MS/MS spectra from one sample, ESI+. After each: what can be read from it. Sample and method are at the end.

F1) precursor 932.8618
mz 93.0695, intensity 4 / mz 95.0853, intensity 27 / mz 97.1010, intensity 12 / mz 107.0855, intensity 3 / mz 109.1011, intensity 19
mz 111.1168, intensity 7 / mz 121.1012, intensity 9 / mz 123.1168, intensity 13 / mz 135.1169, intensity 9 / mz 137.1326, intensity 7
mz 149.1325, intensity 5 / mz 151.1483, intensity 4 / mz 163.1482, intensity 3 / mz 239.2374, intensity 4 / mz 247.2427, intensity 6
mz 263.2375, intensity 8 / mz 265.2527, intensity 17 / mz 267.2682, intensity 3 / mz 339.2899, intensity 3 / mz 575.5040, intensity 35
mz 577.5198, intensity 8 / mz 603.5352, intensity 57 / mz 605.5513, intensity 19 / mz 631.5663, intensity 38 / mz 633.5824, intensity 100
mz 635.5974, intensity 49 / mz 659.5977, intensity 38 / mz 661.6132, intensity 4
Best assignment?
triacylglycerol; TG 56:2; C59H110O6; [M+NH4]+. Sum composition; the individual chains are not resolved. Elutes at 29.3 min.
Assigned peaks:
659.5977 C43H79O4+
635.5974 C41H79O4+
633.5824 C41H77O4+
631.5663 C41H75O4+
605.5513 C39H73O4+
603.5352 C39H71O4+
577.5198 C37H69O4+
575.5040 C37H67O4+
265.2527 C18H33O+
263.2375 C18H31O+
247.2427 C18H31+
239.2374 C16H31O+
149.1325 C11H17+
137.1326 C10H17+
135.1169 C10H15+
123.1168 C9H15+
121.1012 C9H13+
111.1168 C8H15+
109.1011 C8H13+
97.1010 C7H13+
95.0853 C7H11+

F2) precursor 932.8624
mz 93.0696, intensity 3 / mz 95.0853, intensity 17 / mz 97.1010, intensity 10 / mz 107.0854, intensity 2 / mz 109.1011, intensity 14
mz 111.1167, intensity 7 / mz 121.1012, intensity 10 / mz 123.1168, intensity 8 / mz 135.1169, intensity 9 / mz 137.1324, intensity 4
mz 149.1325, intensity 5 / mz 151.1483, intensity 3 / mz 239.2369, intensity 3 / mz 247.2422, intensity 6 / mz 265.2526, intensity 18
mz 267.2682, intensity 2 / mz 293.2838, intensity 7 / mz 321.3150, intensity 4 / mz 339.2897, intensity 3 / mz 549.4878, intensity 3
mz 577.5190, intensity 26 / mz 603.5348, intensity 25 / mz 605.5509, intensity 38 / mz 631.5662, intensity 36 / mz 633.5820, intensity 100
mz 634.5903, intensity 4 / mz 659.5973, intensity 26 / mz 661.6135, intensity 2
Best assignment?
Lipid: TG 56:2 (C59H110O6, [M+NH4]+). Elutes at 29.1 min.
Assigned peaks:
659.5973 C43H79O4+
633.5820 C41H77O4+
631.5662 C41H75O4+
605.5509 C39H73O4+
603.5348 C39H71O4+
577.5190 C37H69O4+
321.3150 C22H41O+
293.2838 C20H37O+
265.2526 C18H33O+
247.2422 C18H31+
149.1325 C11H17+
137.1324 C10H17+
135.1169 C10H15+
123.1168 C9H15+
121.1012 C9H13+
111.1167 C8H15+
109.1011 C8H13+
97.1010 C7H13+
95.0853 C7H11+

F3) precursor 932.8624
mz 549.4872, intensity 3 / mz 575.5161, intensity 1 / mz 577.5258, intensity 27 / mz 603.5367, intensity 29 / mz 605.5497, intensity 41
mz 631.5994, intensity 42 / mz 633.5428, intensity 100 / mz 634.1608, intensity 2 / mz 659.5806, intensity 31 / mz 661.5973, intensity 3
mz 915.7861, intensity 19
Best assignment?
Likely formula C59H110O6 ([M+NH4]+, ion C59H114NO6+). Class: Glycerolipids. Elutes at 29.1 min.
Assigned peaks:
633.5428 C40H73O5+
605.5497 C39H73O4+
603.5367 C39H71O4+

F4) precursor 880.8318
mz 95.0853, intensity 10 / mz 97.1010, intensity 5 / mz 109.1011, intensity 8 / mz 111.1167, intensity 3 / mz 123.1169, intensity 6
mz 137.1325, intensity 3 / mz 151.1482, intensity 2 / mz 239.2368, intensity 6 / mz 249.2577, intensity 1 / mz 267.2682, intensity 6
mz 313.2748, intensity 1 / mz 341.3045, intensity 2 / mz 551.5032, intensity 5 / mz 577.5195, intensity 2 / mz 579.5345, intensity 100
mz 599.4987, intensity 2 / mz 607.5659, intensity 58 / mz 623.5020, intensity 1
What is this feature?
[M+NH4]+ of TG 52:0, C55H106O6 (rule-based lipid annotation). Elutes at 29.2 min.
Assigned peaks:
607.5659 C39H75O4+
579.5345 C37H71O4+
551.5032 C35H67O4+
267.2682 C18H35O+
239.2368 C16H31O+
123.1169 C9H15+
109.1011 C8H13+
97.1010 C7H13+
95.0853 C7H11+

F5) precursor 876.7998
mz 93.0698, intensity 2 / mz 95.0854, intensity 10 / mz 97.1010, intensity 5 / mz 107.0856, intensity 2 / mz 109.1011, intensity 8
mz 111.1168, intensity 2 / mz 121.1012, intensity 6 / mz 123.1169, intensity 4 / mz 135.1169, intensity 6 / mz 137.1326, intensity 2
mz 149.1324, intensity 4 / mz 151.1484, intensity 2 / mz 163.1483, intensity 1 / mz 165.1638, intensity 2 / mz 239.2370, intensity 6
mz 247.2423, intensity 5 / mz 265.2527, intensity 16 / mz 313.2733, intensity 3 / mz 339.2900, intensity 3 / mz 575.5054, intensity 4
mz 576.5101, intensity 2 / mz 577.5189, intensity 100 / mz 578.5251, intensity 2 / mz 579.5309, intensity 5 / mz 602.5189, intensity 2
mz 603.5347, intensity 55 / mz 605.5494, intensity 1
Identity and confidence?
Level 3: TG 52:2 | C55H102O6 | [M+NH4]+. Elutes at 29.2 min.
Assigned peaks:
603.5347 C39H71O4+
577.5189 C37H69O4+
575.5054 C37H67O4+
265.2527 C18H33O+
247.2423 C18H31+
239.2370 C16H31O+
135.1169 C10H15+
123.1169 C9H15+
121.1012 C9H13+
109.1011 C8H13+
97.1010 C7H13+
95.0854 C7H11+

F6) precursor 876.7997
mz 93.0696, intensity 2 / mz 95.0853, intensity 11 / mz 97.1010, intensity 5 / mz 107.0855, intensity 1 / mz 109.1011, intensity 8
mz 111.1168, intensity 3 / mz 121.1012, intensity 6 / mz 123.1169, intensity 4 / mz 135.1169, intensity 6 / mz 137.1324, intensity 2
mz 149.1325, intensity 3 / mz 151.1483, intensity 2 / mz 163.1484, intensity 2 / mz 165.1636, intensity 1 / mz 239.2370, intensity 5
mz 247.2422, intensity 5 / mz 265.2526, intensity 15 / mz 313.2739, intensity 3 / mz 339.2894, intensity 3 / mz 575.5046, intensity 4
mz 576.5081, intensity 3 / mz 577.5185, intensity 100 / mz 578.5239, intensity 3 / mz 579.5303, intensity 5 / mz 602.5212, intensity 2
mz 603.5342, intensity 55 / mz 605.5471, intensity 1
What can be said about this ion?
Lipid: TG 52:2 (C55H102O6, [M+NH4]+). Elutes at 29.3 min.
Assigned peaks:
603.5342 C39H71O4+
577.5185 C37H69O4+
575.5046 C37H67O4+
265.2526 C18H33O+
247.2422 C18H31+
239.2370 C16H31O+
135.1169 C10H15+
123.1169 C9H15+
121.1012 C9H13+
109.1011 C8H13+
97.1010 C7H13+
95.0853 C7H11+

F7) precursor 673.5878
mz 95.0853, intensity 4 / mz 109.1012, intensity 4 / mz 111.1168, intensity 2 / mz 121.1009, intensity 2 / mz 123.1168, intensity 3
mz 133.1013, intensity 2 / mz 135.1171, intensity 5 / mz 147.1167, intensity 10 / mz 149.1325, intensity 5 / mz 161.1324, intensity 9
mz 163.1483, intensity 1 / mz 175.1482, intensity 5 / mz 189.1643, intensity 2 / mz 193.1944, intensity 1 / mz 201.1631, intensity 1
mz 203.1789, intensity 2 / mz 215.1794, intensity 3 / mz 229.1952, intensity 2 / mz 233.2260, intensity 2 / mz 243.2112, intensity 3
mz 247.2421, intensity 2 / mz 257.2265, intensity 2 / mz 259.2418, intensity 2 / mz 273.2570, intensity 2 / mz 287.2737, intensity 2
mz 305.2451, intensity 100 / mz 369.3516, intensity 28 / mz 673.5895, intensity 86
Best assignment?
Likely formula C45H78O2 ([M+Na]+, ion C45H78NaO2+). Class: Steroids and steroid derivatives. Elutes at 29.1 min.
Assigned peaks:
673.5895 C45H78NaO2+ (precursor)
369.3516 C27H45+
305.2451 C18H34NaO2+
175.1482 C13H19+
161.1324 C12H17+
149.1325 C11H17+
147.1167 C11H15+
135.1171 C10H15+
109.1012 C8H13+
95.0853 C7H11+

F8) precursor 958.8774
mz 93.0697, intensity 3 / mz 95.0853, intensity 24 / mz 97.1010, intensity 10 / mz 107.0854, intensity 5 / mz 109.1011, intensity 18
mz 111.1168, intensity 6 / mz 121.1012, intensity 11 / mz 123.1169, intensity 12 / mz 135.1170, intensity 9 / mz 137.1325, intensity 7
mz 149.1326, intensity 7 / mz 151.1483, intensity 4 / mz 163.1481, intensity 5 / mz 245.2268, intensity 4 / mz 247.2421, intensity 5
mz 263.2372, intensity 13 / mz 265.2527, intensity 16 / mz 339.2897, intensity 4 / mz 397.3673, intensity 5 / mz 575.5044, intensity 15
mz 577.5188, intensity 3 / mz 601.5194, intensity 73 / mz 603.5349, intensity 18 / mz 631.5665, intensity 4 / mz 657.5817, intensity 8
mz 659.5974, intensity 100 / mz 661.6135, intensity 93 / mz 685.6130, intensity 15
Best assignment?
Lipid: TG 58:3 (C61H112O6, [M+NH4]+). Sum composition; the individual chains are not resolved. Elutes at 29.2 min.
Assigned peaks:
685.6130 C45H81O4+
661.6135 C43H81O4+
659.5974 C43H79O4+
657.5817 C43H77O4+
631.5665 C41H75O4+
603.5349 C39H71O4+
601.5194 C39H69O4+
575.5044 C37H67O4+
397.3673 C25H49O3+
339.2897 C21H39O3+
265.2527 C18H33O+
263.2372 C18H31O+
247.2421 C18H31+
163.1481 C12H19+
151.1483 C11H19+
149.1326 C11H17+
137.1325 C10H17+
135.1170 C10H15+
123.1169 C9H15+
121.1012 C9H13+
111.1168 C8H15+
109.1011 C8H13+
107.0854 C8H11+
97.1010 C7H13+
95.0853 C7H11+

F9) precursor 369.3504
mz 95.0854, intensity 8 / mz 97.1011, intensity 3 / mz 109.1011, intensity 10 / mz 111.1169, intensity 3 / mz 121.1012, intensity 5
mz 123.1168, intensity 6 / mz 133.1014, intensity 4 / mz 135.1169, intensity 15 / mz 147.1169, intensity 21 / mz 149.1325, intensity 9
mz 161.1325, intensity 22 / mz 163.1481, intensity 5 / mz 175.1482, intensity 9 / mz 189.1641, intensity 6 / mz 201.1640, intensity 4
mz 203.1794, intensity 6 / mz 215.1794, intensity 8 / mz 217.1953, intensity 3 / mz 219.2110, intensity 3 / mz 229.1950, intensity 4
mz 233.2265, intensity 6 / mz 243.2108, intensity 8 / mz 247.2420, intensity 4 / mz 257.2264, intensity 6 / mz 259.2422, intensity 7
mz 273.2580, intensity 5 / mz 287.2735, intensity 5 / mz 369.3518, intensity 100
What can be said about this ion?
Ion formula C27H45+; adduct and structure open. Elutes at 29.2 min.
Assigned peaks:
369.3518 C27H45+ (precursor)
287.2735 C21H35+ loss of C6H10
273.2580 C20H33+ loss of C7H12
259.2422 C19H31+
257.2264 C19H29+
247.2420 C18H31+
243.2108 C18H27+
233.2265 C17H29+
229.1950 C17H25+
219.2110 C16H27+
217.1953 C16H25+
215.1794 C16H23+
203.1794 C15H23+
201.1640 C15H21+
189.1641 C14H21+
175.1482 C13H19+
163.1481 C12H19+
161.1325 C12H17+
149.1325 C11H17+
147.1169 C11H15+
135.1169 C10H15+
133.1014 C10H13+
123.1168 C9H15+
121.1012 C9H13+
111.1169 C8H15+
109.1011 C8H13+
97.1011 C7H13+
95.0854 C7H11+

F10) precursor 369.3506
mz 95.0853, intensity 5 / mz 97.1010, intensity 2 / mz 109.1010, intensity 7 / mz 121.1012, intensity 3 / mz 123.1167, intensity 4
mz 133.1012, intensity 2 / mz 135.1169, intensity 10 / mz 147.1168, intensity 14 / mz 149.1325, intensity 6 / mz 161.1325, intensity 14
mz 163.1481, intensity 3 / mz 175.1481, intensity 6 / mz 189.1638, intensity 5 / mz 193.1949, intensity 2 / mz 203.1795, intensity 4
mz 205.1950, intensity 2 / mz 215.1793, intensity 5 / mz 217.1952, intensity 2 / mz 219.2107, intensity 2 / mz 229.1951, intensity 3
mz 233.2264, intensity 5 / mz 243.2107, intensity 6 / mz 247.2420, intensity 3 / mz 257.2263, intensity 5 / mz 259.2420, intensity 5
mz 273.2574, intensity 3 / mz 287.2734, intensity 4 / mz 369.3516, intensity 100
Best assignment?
Ion formula C27H45+; adduct and structure open. Elutes at 29.1 min.
Assigned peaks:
369.3516 C27H45+ (precursor)
287.2734 C21H35+ loss of C6H10
273.2574 C20H33+ loss of C7H12
259.2420 C19H31+
257.2263 C19H29+
247.2420 C18H31+
243.2107 C18H27+
233.2264 C17H29+
229.1951 C17H25+
219.2107 C16H27+
217.1952 C16H25+
215.1793 C16H23+
205.1950 C15H25+
203.1795 C15H23+
193.1949 C14H25+
189.1638 C14H21+
175.1481 C13H19+
163.1481 C12H19+
161.1325 C12H17+
149.1325 C11H17+
147.1168 C11H15+
135.1169 C10H15+
133.1012 C10H13+
123.1167 C9H15+
121.1012 C9H13+
109.1010 C8H13+
97.1010 C7H13+
95.0853 C7H11+

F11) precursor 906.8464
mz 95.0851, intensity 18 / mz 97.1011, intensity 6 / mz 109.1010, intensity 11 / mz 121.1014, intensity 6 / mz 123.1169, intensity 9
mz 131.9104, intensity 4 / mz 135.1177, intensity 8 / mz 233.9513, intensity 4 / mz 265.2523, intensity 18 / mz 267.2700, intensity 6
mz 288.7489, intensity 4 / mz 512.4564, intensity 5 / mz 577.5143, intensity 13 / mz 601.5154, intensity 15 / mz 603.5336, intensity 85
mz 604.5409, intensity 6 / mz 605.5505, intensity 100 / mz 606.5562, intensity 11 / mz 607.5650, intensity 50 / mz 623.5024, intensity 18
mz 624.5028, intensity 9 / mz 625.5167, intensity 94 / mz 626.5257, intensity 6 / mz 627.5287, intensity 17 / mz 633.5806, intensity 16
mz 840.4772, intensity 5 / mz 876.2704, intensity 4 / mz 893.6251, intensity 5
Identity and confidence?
[M+NH4]+ of TG 54:1, C57H108O6 (rule-based lipid annotation). Sum composition; the individual chains are not resolved. Elutes at 29.1 min.
Assigned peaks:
633.5806 C41H77O4+
607.5650 C39H75O4+
605.5505 C39H73O4+
265.2523 C18H33O+
135.1177 C10H15+
123.1169 C9H15+
121.1014 C9H13+
109.1010 C8H13+
97.1011 C7H13+
95.0851 C7H11+

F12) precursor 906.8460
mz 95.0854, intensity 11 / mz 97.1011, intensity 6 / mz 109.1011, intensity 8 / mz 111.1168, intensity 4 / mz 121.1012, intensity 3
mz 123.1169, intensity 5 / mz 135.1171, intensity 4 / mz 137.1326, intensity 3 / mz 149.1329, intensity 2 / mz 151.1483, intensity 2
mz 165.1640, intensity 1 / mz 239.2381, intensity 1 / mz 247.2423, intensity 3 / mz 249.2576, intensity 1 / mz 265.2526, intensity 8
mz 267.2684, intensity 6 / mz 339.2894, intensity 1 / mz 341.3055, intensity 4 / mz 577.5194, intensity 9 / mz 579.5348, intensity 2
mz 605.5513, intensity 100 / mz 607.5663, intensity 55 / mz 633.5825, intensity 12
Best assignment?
triacylglycerol; TG 54:1; C57H108O6; [M+NH4]+. Elutes at 29.2 min.
Assigned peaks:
633.5825 C41H77O4+
607.5663 C39H75O4+
605.5513 C39H73O4+
577.5194 C37H69O4+
267.2684 C18H35O+
265.2526 C18H33O+
123.1169 C9H15+
109.1011 C8H13+
97.1011 C7H13+
95.0854 C7H11+

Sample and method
Acquired on: LTQ Velos ETD
Study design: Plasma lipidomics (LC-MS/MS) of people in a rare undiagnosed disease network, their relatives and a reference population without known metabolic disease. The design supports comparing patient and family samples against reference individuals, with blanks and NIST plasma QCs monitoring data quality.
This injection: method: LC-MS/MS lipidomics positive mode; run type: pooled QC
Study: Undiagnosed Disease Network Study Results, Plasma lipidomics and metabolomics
